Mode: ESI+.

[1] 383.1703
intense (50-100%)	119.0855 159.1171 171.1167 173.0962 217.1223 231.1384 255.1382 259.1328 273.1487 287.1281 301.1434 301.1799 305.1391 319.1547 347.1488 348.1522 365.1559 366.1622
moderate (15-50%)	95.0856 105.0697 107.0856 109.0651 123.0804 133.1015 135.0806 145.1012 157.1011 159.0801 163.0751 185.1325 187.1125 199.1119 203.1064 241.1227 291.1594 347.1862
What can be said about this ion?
Ion C19H27O8+, likely [M+H]+ of C19H26O8; structure open. tR 6.4 min.

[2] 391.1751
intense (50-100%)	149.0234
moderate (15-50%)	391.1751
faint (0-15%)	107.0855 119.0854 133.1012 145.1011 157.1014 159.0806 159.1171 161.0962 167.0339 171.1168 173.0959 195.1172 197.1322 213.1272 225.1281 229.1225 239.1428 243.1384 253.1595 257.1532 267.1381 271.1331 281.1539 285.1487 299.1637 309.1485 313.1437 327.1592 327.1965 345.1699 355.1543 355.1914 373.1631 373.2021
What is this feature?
The ion is C21H27O7+. tR 6.4 min.

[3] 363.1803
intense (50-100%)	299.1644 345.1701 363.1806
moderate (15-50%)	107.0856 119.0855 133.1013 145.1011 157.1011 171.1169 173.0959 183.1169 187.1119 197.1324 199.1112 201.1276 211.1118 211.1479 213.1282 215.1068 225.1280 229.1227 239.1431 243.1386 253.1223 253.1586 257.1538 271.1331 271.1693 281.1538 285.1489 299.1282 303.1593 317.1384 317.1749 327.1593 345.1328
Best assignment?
The ion is C20H27O6+. tR 6.4 min.

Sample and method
Source given for the study: environmental samples
Mass spectrometer: Q Exactive
Study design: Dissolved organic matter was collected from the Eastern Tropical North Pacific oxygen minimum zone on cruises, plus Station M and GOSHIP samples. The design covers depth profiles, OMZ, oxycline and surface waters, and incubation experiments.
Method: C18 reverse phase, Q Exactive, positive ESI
Extract: solid phase extraction (PPL), methanol
Material: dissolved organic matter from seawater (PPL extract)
Study: Lab ETNP 2017 and 2018
Accession: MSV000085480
